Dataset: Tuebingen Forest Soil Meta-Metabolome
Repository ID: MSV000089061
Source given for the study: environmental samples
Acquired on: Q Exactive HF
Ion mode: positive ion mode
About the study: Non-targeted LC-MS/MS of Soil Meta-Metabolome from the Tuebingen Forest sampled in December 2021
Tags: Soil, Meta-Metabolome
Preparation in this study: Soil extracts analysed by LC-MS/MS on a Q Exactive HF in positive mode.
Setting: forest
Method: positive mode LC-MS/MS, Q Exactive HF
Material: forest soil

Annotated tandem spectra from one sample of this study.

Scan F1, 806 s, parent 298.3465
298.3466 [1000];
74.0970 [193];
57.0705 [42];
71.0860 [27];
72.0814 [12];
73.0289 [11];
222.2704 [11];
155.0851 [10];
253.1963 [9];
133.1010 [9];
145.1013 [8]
Composition C20H44N+; not identified further. Class: Organonitrogen compounds.
Annotated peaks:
  298.3466: precursor
  74.0970: C4H12N+
  72.0814: C4H10N+
  71.0860: C5H11+
  57.0705: C4H9+

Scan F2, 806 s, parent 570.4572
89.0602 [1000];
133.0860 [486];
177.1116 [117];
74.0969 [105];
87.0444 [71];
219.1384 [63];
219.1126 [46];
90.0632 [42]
C29H64NO9+; most likely C29H60O9 as [M+NH4]+. No structure assigned. Class: Organooxygen compounds.
Annotated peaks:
  219.1384: C14H19O2+
  177.1116: C8H17O4+
  89.0602: C4H9O2+
  87.0444: C4H7O2+
Possible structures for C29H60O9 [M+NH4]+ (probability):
  CCCCCCCCCCCC(C)OCCOCCOCCOCCOCCOCCOCCOCCO 0.26
  CCCCCCCCCCCCCOCCOCCOCCOCCOCCOCCOCCOCCO 0.14
  CCCCCCCCCCC(CC)OCCOCCOCCOCCOCCOCCOCCOCCO (in silico) 0.04
  CCCCCCC(CCCCCC)OCCOCCOCCOCCOCCOCCOCCOCCO (in silico) 0.03
  other 0.53

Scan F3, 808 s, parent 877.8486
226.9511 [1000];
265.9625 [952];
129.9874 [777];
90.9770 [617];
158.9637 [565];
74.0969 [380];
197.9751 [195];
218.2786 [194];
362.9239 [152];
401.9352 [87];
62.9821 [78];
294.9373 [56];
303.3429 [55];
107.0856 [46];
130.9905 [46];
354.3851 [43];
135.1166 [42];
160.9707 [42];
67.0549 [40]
Unassigned.

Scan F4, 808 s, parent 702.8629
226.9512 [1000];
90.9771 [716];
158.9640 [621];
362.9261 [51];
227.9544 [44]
Unassigned.

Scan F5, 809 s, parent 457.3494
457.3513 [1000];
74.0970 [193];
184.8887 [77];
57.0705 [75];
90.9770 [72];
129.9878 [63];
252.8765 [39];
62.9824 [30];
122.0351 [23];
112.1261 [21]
No annotation.

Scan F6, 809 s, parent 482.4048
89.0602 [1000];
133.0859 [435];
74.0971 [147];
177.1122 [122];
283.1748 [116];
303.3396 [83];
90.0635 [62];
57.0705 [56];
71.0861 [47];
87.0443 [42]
C25H56NO7+; most likely C25H52O7 as [M+NH4]+. No structure assigned. Class: Organooxygen compounds.
Annotated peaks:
  283.1748: C12H27O7+ loss of C13H29N
  87.0443: C4H7O2+
  71.0861: C5H11+
  57.0705: C4H9+
Possible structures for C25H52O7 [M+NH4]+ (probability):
  CCCCCCCCCCCCCOCCOCCOCCOCCOCCOCCO 0.21
  CCCCCCCCCCCC(C)OCCOCCOCCOCCOCCOCCO (in silico) 0.12
  CC(C)CCCCCCCCCCOCCOCCOCCOCCOCCOCCO 0.03
  other 0.64

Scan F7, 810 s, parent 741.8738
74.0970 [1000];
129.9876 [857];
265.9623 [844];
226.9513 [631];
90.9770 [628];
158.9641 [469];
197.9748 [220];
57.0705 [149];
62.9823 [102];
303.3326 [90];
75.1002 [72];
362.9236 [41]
Not annotated.

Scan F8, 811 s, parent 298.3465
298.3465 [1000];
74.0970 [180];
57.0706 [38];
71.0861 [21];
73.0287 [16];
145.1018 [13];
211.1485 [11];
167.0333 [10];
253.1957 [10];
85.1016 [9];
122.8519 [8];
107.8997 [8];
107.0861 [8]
Composition C20H44N+; not identified further. Class: Organonitrogen compounds.
Annotated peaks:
  298.3465: precursor
  85.1016: C6H13+
  74.0970: C4H12N+
  71.0861: C5H11+
  57.0706: C4H9+

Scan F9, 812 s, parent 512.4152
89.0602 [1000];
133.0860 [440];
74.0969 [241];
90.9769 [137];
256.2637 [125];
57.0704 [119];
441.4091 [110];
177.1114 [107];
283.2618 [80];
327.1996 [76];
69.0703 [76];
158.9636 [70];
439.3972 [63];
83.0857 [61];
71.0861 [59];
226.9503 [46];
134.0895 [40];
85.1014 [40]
Composition C26H58NO8+; not identified further. Class: Organooxygen compounds.
Annotated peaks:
  256.2637: C16H34NO+
  177.1114: C8H17O4+
  89.0602: C4H9O2+
  85.1014: C6H13+
  83.0857: C6H11+
  71.0861: C5H11+
  69.0703: C5H9+
  57.0704: C4H9+

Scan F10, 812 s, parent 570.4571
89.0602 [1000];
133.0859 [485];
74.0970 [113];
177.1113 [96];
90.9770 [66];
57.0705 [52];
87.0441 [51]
C29H64NO9+; most likely C29H60O9 as [M+NH4]+. No structure assigned. Class: Organooxygen compounds.
Annotated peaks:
  89.0602: C4H9O2+
  87.0441: C4H7O2+
  57.0705: C4H9+
Possible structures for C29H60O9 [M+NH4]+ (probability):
  CCCCCCCCCCCC(C)OCCOCCOCCOCCOCCOCCOCCOCCO 0.26
  CCCCCCCCCCCCCOCCOCCOCCOCCOCCOCCOCCOCCO 0.14
  CCCCCCCCCCC(CC)OCCOCCOCCOCCOCCOCCOCCOCCO (in silico) 0.04
  CCCCCCC(CCCCCC)OCCOCCOCCOCCOCCOCCOCCOCCO (in silico) 0.03
  other 0.53

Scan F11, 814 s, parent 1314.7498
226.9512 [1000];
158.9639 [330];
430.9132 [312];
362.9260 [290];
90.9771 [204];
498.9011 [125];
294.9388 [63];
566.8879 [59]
Unassigned.

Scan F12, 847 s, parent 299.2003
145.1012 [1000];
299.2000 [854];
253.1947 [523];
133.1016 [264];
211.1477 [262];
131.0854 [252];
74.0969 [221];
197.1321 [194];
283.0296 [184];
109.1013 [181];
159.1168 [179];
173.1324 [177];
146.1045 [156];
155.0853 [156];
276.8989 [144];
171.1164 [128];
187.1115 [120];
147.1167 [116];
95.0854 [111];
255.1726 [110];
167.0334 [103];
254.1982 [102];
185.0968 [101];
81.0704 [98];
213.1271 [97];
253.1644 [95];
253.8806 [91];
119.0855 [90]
Composition C20H27O2+; not identified further.
Annotated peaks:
  299.2000: precursor
  253.1947: C19H25+ loss of CH2O2
  213.1271: C15H17O+ loss of C5H10O
  211.1477: C16H19+ loss of C4H8O2
  197.1321: C15H17+ loss of C5H10O2
  187.1115: C13H15O+ loss of C7H12O
  185.0968: C13H13O+ loss of C7H14O
  155.0853: C12H11+ loss of C8H16O2
  119.0855: C9H11+ loss of C11H16O2
  109.1013: C8H13+ loss of C12H14O2
  95.0854: C7H11+
  81.0704: C6H9+

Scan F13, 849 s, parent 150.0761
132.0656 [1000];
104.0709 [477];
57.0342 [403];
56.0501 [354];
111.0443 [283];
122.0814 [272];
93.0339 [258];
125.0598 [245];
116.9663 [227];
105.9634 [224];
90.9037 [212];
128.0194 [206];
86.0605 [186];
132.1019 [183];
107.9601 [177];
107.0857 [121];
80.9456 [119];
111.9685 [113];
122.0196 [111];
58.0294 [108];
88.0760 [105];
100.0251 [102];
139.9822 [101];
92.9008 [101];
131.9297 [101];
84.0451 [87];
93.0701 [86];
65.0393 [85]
C5H12NO4+; most likely C5H11NO4 as [M+H]+. No structure assigned.
Annotated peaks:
  132.0656: C5H10NO3+ loss of H2O
  122.0814: C4H12NO3+ loss of CO
  104.0709: C4H10NO2+ loss of CH2O2
  88.0760: C4H10NO+ loss of CH2O3
  86.0605: C4H8NO+ loss of CH2O2 + H2O
  84.0451: C4H6NO+ loss of CH6O3
  58.0294: C2H4NO+ loss of C3H8O3
  57.0342: C3H5O+ loss of C2H7NO3
  56.0501: C3H6N+ loss of C2H6O4

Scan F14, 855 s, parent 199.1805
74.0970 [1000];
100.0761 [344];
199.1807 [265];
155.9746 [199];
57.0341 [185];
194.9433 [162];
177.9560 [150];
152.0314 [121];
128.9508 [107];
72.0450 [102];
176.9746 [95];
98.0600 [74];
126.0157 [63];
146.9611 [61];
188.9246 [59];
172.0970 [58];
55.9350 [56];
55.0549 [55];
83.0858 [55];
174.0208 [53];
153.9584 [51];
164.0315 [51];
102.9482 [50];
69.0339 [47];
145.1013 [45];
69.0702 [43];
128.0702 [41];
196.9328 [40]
C11H23N2O+; most likely C11H22N2O as [M+H]+. No structure assigned. Class: Organic carbonic acids and derivatives.
Annotated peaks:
  199.1807: precursor
  100.0761: C5H10NO+ loss of C6H13N
  98.0600: C5H8NO+ loss of C6H15N
  83.0858: C6H11+ loss of C5H12N2O
  74.0970: C4H12N+ loss of C7H11NO
  72.0450: C3H6NO+ loss of C8H17N
  69.0702: C5H9+ loss of C6H14N2O
  69.0339: C4H5O+ loss of C7H18N2
  57.0341: C3H5O+ loss of C8H18N2
  55.0549: C4H7+ loss of C7H16N2O
Possible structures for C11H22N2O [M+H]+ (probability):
  3-cyclohexyl-1,1-diethylurea, CCN(CC)C(=O)NC1CCCCC1 0.45
  other 0.55

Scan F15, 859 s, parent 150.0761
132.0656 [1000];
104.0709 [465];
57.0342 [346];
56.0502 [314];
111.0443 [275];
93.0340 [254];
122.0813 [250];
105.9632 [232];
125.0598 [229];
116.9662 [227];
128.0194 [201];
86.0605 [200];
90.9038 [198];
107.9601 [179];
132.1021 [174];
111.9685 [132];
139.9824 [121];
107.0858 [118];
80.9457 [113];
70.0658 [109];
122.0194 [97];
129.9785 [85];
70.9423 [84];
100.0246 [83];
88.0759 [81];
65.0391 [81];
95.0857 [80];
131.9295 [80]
C5H12NO4+; most likely C5H11NO4 as [M+H]+. No structure assigned.
Annotated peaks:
  132.0656: C5H10NO3+ loss of H2O
  122.0813: C4H12NO3+ loss of CO
  104.0709: C4H10NO2+ loss of CH2O2
  88.0759: C4H10NO+ loss of CH2O3
  86.0605: C4H8NO+ loss of CH2O2 + H2O
  70.0658: C4H8N+ loss of CH4O4
  57.0342: C3H5O+ loss of C2H7NO3
  56.0502: C3H6N+ loss of C2H6O4

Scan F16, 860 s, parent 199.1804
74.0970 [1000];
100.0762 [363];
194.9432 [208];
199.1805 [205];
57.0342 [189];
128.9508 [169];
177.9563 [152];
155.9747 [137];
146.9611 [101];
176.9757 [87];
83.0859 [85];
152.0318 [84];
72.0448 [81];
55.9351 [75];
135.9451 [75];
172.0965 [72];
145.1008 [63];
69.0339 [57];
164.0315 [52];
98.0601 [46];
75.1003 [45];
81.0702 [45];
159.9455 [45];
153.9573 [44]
C11H23N2O+; most likely C11H22N2O as [M+H]+. No structure assigned. Class: Organic carbonic acids and derivatives.
Annotated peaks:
  199.1805: precursor
  100.0762: C5H10NO+ loss of C6H13N
  98.0601: C5H8NO+ loss of C6H15N
  83.0859: C6H11+ loss of C5H12N2O
  81.0702: C6H9+ loss of C5H14N2O
  74.0970: C4H12N+ loss of C7H11NO
  72.0448: C3H6NO+ loss of C8H17N
  69.0339: C4H5O+ loss of C7H18N2
  57.0342: C3H5O+ loss of C8H18N2
Possible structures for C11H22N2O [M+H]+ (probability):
  3-cyclohexyl-1,1-diethylurea, CCN(CC)C(=O)NC1CCCCC1 0.45
  other 0.55

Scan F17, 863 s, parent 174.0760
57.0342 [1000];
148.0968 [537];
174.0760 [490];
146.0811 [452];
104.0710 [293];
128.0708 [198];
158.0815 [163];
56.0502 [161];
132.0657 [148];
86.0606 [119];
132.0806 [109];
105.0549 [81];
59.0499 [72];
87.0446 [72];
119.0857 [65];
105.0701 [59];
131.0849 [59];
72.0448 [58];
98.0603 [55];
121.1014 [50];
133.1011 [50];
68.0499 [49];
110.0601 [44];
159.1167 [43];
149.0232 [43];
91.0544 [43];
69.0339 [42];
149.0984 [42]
Composition C7H12NO4+; not identified further.
Annotated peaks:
  174.0760: precursor
  146.0811: C6H12NO3+ loss of CO
  132.0657: C5H10NO3+ loss of C2H2O
  128.0708: C6H10NO2+ loss of CH2O2
  110.0601: C6H8NO+ loss of CH2O2 + H2O
  105.0549: C4H9O3+ loss of C3H3NO
  104.0710: C4H10NO2+ loss of C3H2O2
  98.0603: C5H8NO+ loss of C2H4O3
  87.0446: C4H7O2+ loss of C3H5NO2
  86.0606: C4H8NO+ loss of C3H4O3
  72.0448: C3H6NO+ loss of C4H6O3
  69.0339: C4H5O+ loss of C3H7NO3
  68.0499: C4H6N+ loss of C3H6O4
  59.0499: C3H7O+ loss of C4H5NO3
  57.0342: C3H5O+ loss of C4H7NO3
  56.0502: C3H6N+ loss of C4H6O4

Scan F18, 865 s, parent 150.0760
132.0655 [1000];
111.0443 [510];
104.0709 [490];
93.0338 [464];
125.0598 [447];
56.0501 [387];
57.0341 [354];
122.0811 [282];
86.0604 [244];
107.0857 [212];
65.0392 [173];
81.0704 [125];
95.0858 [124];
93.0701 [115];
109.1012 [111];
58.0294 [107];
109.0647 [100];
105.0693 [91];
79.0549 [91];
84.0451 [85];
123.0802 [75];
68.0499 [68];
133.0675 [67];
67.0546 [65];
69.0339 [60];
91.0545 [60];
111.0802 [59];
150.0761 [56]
C5H12NO4+; most likely C5H11NO4 as [M+H]+. No structure assigned.
Annotated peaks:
  150.0761: precursor
  132.0655: C5H10NO3+ loss of H2O
  122.0811: C4H12NO3+ loss of CO
  104.0709: C4H10NO2+ loss of CH2O2
  86.0604: C4H8NO+ loss of CH2O2 + H2O
  84.0451: C4H6NO+ loss of CH6O3
  69.0339: C4H5O+ loss of CH7NO3
  68.0499: C4H6N+ loss of CH6O4
  58.0294: C2H4NO+ loss of C3H8O3
  57.0341: C3H5O+ loss of C2H7NO3
  56.0501: C3H6N+ loss of C2H6O4

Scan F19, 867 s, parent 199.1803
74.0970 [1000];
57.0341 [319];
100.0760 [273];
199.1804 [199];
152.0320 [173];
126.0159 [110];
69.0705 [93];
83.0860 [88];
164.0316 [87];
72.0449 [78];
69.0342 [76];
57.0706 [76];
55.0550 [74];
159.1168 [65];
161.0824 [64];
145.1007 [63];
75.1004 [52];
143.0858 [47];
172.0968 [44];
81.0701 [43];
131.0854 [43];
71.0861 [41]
C11H23N2O+; most likely C11H22N2O as [M+H]+. No structure assigned. Class: Organic carbonic acids and derivatives.
Annotated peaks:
  199.1804: precursor
  100.0760: C5H10NO+ loss of C6H13N
  83.0860: C6H11+ loss of C5H12N2O
  81.0701: C6H9+ loss of C5H14N2O
  74.0970: C4H12N+ loss of C7H11NO
  72.0449: C3H6NO+ loss of C8H17N
  71.0861: C5H11+ loss of C6H12N2O
  69.0705: C5H9+ loss of C6H14N2O
  69.0342: C4H5O+ loss of C7H18N2
  57.0706: C4H9+ loss of C7H14N2O
  57.0341: C3H5O+ loss of C8H18N2
  55.0550: C4H7+ loss of C7H16N2O
Possible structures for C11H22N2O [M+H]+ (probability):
  3-cyclohexyl-1,1-diethylurea, CCN(CC)C(=O)NC1CCCCC1 0.29
  other 0.71

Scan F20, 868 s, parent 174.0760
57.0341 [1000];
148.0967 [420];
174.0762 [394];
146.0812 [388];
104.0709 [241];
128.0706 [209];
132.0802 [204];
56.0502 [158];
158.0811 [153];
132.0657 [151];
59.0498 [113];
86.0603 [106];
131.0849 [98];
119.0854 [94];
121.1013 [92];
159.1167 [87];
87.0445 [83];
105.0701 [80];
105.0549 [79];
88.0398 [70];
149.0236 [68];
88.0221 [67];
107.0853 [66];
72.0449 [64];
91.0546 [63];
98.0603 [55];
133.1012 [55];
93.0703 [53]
Composition C7H12NO4+; not identified further.
Annotated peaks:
  174.0762: precursor
  146.0812: C6H12NO3+ loss of CO
  132.0657: C5H10NO3+ loss of C2H2O
  128.0706: C6H10NO2+ loss of CH2O2
  105.0549: C4H9O3+ loss of C3H3NO
  104.0709: C4H10NO2+ loss of C3H2O2
  98.0603: C5H8NO+ loss of C2H4O3
  88.0398: C3H6NO2+ loss of C4H6O2
  87.0445: C4H7O2+ loss of C3H5NO2
  86.0603: C4H8NO+ loss of C3H4O3
  72.0449: C3H6NO+ loss of C4H6O3
  59.0498: C3H7O+ loss of C4H5NO3
  57.0341: C3H5O+ loss of C4H7NO3
  56.0502: C3H6N+ loss of C4H6O4
Possible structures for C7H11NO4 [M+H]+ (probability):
  2-(2-oxobutanoylamino)propanoic acid, CCC(=O)C(=O)NC(C)C(=O)O 0.19
  other 0.81

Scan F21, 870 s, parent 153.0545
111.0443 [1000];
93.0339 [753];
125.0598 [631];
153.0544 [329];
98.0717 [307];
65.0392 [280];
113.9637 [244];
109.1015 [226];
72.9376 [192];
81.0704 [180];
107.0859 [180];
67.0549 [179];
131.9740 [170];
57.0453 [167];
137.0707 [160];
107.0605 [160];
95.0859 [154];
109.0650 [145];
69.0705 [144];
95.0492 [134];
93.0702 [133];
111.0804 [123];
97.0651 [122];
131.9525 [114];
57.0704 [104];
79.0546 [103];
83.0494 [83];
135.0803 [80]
Composition C8H9O3+; not identified further.
Annotated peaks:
  153.0544: precursor
  125.0598: C7H9O2+ loss of CO
  111.0443: C6H7O2+ loss of C2H2O
  109.0650: C7H9O+ loss of CO2
  97.0651: C6H9O+ loss of C2O2
  95.0492: C6H7O+ loss of C2H2O2
  93.0339: C6H5O+ loss of C2H4O2
  83.0494: C5H7O+ loss of C3H2O2
  81.0704: C6H9+ loss of C2O3
  79.0546: C6H7+ loss of C2H2O3
  69.0705: C5H9+ loss of C3O3
  67.0549: C5H7+ loss of C3H2O3
  65.0392: C5H5+ loss of C3H4O3

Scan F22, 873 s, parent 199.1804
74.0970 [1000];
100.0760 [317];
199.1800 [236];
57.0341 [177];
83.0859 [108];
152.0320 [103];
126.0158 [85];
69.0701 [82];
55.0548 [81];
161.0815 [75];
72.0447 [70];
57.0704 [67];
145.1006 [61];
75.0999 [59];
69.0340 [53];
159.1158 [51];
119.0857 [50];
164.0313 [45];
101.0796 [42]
C11H23N2O+; most likely C11H22N2O as [M+H]+. No structure assigned. Class: Organic carbonic acids and derivatives.
Annotated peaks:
  199.1800: precursor
  100.0760: C5H10NO+ loss of C6H13N
  83.0859: C6H11+ loss of C5H12N2O
  74.0970: C4H12N+ loss of C7H11NO
  72.0447: C3H6NO+ loss of C8H17N
  69.0701: C5H9+ loss of C6H14N2O
  69.0340: C4H5O+ loss of C7H18N2
  57.0704: C4H9+ loss of C7H14N2O
  57.0341: C3H5O+ loss of C8H18N2
  55.0548: C4H7+ loss of C7H16N2O
Possible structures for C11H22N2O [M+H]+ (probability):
  3-cyclohexyl-1,1-diethylurea, CCN(CC)C(=O)NC1CCCCC1 0.29
  other 0.71
